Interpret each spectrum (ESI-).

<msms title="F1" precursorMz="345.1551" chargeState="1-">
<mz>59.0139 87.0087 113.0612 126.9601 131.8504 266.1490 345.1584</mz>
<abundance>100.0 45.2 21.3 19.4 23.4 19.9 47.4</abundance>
<ann>"C2H3O2-" "C3H3O3-" "C6H9O2-" "" "" "" "precursor"</ann>
</msms>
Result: Ion formula C16H25O8-; adduct and structure open. Confidence 0.97. Observed at 18.3 min. Collision energy 30.

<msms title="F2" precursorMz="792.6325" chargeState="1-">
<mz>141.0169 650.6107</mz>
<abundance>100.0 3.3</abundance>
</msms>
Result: No confident match or formula. Observed at 18.3 min. Collision energy 30.

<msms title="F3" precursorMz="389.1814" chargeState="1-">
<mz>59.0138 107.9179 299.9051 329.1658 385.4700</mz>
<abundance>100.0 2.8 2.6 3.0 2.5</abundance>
<ann>"C2H3O2-" "" "" "" ""</ann>
</msms>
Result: Ion formula C18H29O9-; adduct and structure open. Confidence 0.93. Observed at 18.3 min. Collision energy 30.

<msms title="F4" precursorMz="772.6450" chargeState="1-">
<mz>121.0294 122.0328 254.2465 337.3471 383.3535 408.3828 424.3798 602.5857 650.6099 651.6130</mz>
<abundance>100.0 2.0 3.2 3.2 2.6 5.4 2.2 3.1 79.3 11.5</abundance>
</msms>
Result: No annotation. Observed at 18.3 min. Collision energy 30.

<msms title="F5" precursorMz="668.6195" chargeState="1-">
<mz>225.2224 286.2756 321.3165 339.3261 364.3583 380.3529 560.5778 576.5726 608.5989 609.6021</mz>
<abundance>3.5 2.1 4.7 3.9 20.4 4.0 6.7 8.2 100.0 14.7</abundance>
<ann>"" "" "C22H41O-" "" "C24H46NO-" "" "C38H74NO-" "C38H74NO2-" "C39H78NO3-" ""</ann>
</msms>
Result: Lipid Cer 39:0;O2 (C39H79NO3, [M+CH3COO]-); chains and positions are not fixed. Confidence 0.97. Observed at 18.2 min. Collision energy 30.

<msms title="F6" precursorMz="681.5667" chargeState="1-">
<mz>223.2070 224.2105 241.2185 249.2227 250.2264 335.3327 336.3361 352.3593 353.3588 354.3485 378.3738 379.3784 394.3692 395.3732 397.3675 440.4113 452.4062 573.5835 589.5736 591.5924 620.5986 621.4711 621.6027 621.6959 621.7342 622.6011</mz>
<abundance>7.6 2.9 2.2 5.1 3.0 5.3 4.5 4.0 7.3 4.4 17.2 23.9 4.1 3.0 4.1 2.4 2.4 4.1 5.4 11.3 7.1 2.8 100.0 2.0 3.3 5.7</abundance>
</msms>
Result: Not annotated. Observed at 18.2 min. Collision energy 30.

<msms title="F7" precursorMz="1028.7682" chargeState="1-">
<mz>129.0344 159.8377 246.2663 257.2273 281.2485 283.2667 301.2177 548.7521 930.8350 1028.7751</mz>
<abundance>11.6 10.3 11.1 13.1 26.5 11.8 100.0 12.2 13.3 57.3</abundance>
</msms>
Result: No annotation. Observed at 18.3 min. Collision energy 30.

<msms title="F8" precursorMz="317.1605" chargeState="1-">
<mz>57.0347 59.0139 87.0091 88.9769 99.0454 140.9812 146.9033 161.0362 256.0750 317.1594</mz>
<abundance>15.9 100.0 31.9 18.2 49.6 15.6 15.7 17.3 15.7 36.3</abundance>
<ann>"C3H5O-" "C2H3O2-" "C3H3O3-" "" "C5H7O2-" "" "" "" "" "precursor"</ann>
</msms>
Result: Ion formula C15H25O7-; adduct and structure open. Confidence 0.94. Observed at 18.3 min. Collision energy 30.

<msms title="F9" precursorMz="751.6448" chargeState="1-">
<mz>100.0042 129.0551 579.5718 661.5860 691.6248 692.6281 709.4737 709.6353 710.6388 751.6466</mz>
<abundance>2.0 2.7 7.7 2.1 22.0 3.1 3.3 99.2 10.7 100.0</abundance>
<ann>"" "" "C38H75O3-" "" "C44H83O5-" "" "" "C44H85O6-" "" "precursor"</ann>
</msms>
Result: Ion formula C46H87O7-; adduct and structure open. Confidence 0.96. Observed at 18.3 min. Collision energy 30.

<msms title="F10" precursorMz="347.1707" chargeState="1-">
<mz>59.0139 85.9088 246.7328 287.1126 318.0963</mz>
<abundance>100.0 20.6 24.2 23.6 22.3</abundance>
<ann>"C2H3O2-" "" "" "" ""</ann>
</msms>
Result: Ion formula C16H27O8-; adduct and structure open. Confidence 0.93. Observed at 18.3 min. Collision energy 30.

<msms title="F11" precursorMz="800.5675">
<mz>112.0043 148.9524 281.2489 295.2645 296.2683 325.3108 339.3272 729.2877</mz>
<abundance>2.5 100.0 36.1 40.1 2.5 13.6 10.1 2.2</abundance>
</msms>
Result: Not annotated. Observed at 18.3 min. Collision energy 30.

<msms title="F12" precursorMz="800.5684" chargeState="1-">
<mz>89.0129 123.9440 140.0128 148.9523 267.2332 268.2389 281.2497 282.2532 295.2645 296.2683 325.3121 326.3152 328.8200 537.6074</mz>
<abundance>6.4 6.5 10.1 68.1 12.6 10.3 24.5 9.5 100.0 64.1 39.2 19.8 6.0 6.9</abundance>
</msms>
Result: No annotation. Observed at 18.3 min. Collision energy 30.

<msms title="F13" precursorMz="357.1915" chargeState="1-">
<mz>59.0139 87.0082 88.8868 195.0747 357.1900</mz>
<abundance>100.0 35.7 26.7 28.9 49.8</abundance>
<ann>"C2H3O2-" "C3H3O3-" "" "" "precursor"</ann>
</msms>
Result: Ion formula C18H29O7-; adduct and structure open. Confidence 0.92. Observed at 18.2 min. Collision energy 30.

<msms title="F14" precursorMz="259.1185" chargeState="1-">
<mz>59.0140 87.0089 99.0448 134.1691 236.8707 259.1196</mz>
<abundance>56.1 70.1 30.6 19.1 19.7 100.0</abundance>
<ann>"C2H3O2-" "C3H3O3-" "C5H7O2-" "" "" "precursor"</ann>
</msms>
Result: Ion formula C12H19O6-; adduct and structure open. Confidence 0.97. Observed at 18.3 min. Collision energy 30.
Structure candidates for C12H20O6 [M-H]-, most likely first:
- 8-[(2S,4S)-2,4-dihydroxy-3-oxooxolan-2-yl]octanoic acid, O=C(O)CCCCCCCC1(O)OCC(O)C1=O, p=9%
- 2,4-dihydroxy-2,4-dimethyl-3,5-dioxodecanoic acid, CCCCCC(=O)C(C)(O)C(=O)C(C)(O)C(=O)O, p=4%
- 3,5,6,7,8-pentahydroxy-2,9-dimethyldeca-2,8-dien-4-one, CC(C)=C(O)C(=O)C(O)C(O)C(O)C(O)=C(C)C, p=4%
- not listed, p=83%

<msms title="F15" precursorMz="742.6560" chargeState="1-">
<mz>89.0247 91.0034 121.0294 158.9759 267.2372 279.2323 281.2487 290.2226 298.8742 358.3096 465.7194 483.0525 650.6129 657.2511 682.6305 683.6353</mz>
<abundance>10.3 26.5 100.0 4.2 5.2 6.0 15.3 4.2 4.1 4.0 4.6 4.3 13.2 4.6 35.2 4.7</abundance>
<ann>"C3H5O3-" "C2H3O4-" "C7H5O2-" "" "" "C18H31O2-" "C18H33O2-" "" "" "" "" "" "" "" "" ""</ann>
</msms>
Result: Lipid Cer 42:0;O4 (C42H85NO5, [M+CH3COO]-); chains and positions are not fixed. Confidence 0.94. Observed at 18.3 min. Collision energy 30.

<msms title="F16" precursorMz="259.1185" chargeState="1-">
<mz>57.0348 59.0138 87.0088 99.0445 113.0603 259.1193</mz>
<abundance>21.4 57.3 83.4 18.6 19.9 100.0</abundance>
<ann>"C3H5O-" "C2H3O2-" "C3H3O3-" "C5H7O2-" "C6H9O2-" "precursor"</ann>
</msms>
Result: Ion formula C12H19O6-; adduct and structure open. Confidence 0.99. Observed at 18.2 min. Collision energy 30.

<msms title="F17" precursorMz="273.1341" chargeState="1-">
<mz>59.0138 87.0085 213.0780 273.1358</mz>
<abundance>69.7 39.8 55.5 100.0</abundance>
<ann>"C2H3O2-" "C3H3O3-" "" "precursor"</ann>
</msms>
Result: Ion formula C13H21O6-; adduct and structure open. Confidence 0.99. Observed at 18.3 min. Collision energy 30.

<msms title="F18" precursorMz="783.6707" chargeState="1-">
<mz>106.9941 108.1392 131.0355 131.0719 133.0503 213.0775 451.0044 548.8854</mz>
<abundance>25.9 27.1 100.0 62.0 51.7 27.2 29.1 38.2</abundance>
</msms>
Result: Unknown. Observed at 18.3 min. Collision energy 30.

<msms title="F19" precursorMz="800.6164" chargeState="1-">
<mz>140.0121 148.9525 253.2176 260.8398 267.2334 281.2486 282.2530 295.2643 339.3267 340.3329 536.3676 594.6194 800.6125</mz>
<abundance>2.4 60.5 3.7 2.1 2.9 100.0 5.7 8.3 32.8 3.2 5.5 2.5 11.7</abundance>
<ann>"" "C2NO5P-•" "" "" "" "C18H33O2-" "" "C19H35O2-" "C22H43O2-" "" "" "" "precursor"</ann>
</msms>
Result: Lipid: PE 18:1_22:0 (C45H88NO8P, [M-H]-). Observed at 18.3 min. Collision energy 30.

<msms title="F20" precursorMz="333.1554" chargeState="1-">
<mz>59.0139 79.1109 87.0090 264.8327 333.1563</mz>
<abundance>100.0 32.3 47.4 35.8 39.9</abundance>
<ann>"C2H3O2-" "" "C3H3O3-" "" "precursor"</ann>
</msms>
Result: Ion formula C15H25O8-; adduct and structure open. Confidence 0.90. Observed at 18.3 min. Collision energy 30.

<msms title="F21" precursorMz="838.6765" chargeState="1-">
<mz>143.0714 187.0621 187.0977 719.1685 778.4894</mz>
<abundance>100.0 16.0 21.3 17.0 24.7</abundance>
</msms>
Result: Not annotated. Observed at 18.3 min. Collision energy 30.

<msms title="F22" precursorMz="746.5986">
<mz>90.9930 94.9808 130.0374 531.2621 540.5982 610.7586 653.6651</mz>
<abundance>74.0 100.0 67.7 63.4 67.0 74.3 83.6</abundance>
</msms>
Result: Unassigned. Observed at 18.3 min. Collision energy 30.

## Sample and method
Organism or sample type: Caenorhabditis elegans
Mass spectrometer: Thermo Orbitrap ID-X Tribrid
Preparation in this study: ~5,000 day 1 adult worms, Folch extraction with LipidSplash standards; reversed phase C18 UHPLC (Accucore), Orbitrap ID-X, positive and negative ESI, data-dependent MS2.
Sample: genotype: osm-8(dr170) ptr-23(dr180) double mutant; medium: NGM plates with OP50, 51 mM NaCl; time: day 1 adult; method: negative mode lipidomics, C18; material: whole worms (day 1 adults)
Dataset: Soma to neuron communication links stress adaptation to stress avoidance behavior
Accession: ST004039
